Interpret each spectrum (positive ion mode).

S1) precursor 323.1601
84.0453 25 C4H6NO+
120.0814 100 C8H10N+
121.0654 8 C8H9O+
144.0659 10 C6H10NO3+
180.1023 52 C10H14NO2+
246.1128 9 C14H16NO3+ loss of C2H7NO2
291.1343 12 C15H19N2O4+ loss of CH4O
292.1431 12 C15H20N2O4+•
306.1349 12 C16H20NO5+ loss of NH3
323.1604 26 C16H23N2O5+ precursor
-> Likely formula C16H22N2O5 ([M+H]+, ion C16H23N2O5+). Class: Carboxylic acids and derivatives. Retention time: 4.6 min.
Ranked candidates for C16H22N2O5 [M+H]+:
  COC(=O)C(N)CCC(=O)NC(Cc1ccccc1)C(=O)OC (in silico): 19%
  other: 81%

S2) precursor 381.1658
86.0973 30 C5H12N+
215.1068 29 C14H15O2+
229.1226 27 C15H17O2+
257.1183 25 C16H17O3+
304.1195 27 C16H18NO5+ loss of C2H7NO2
349.1398 58 C17H21N2O6+ loss of CH4O
363.1141 28
363.1529 53
364.1400 52 C18H22NO7+ loss of NH3
381.1660 100 C18H25N2O7+ precursor
-> The ion is C18H25N2O7+. Another ion of the same compound would help confirm this. Retention time: 4.5 min.

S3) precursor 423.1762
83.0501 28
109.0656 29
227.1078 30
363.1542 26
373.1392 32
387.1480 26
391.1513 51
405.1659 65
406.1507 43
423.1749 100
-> No annotation. Retention time: 4.7 min.

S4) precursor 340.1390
80.0505 19 C5H6N+
88.0402 100 C3H6NO2+
95.0864 50 C7H11+
161.0965 21 C11H13O+
175.1122 18 C12H15O+
202.1230 29 C13H16NO+
203.1073 22 C13H15O2+
248.1290 20 C14H18NO3+ loss of C2H4O4
262.1447 20 C15H20NO3+ loss of CH2O4
280.1549 85
-> The ion is C16H22NO7+. Retention time: 4.7 min.

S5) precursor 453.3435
96.0817 10 C6H10N+
100.1130 19 C6H14N+
114.0921 30 C6H12NO+
209.1655 44 C12H21N2O+
210.1499 16 C12H20NO2+
226.1920 13 C12H24N3O+
228.1601 10 C12H22NO3+
322.2498 25 C18H32N3O2+
435.3344 50 C24H43N4O3+ loss of H2O
453.3448 100 C24H45N4O4+ precursor
-> The ion is C24H45N4O4+. Class: Lactams. Retention time: 4.7 min.

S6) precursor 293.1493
124.0763 13 C7H10NO+
150.0917 12 C9H12NO+
234.1130 14 C13H16NO3+ loss of C2H5NO
248.1290 23 C14H18NO3+ loss of CH3NO
258.1135 12 C15H16NO3+ loss of H2O + NH3
261.1243 17 C14H17N2O3+ loss of CH4O
262.1084 23 C14H16NO4+ loss of CH5N
275.1385 18
276.1240 42 C15H18NO4+ loss of NH3
293.1505 100 C15H21N2O4+ precursor
-> Likely formula C15H20N2O4 ([M+H]+, ion C15H21N2O4+). Retention time: 4.7 min.
Ranked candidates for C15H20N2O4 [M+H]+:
  Epiderstatin, CC1CC(C)C(O)=NC1=CC(=O)CC1CC(=O)N=C(O)C1: 7%
  Bripiodionen, CC(C)C1OC(=C2C(=O)C(CC(N)=O)N=C2O)C=CC1C: 7%
  other: 86%

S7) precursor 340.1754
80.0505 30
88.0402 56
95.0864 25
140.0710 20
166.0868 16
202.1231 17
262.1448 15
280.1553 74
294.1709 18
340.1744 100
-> Unknown. Retention time: 4.5 min.

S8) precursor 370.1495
173.0967 64 C12H13O+
189.0916 73 C12H13O2+
201.0914 65 C13H13O2+
203.1071 62 C13H15O2+
307.1194 77 C16H19O6+ loss of CH5NO2
335.1137 72 C17H19O7+ loss of H2O + NH3
338.1250 71 C16H20NO7+ loss of CH4O
352.1405 100 C17H22NO7+ loss of H2O
353.1225 77
370.1532 70 C17H24NO8+ precursor
-> The ion is C17H24NO8+. Retention time: 4.6 min.

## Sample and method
Source given for the study: environmental samples
Preparation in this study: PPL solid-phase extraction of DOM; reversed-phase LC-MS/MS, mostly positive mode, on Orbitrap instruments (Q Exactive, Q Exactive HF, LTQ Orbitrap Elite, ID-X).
Run details: extract: PPL solid-phase extraction; method: laboratory 12; material: marine dissolved organic matter, PPL extract
Dataset: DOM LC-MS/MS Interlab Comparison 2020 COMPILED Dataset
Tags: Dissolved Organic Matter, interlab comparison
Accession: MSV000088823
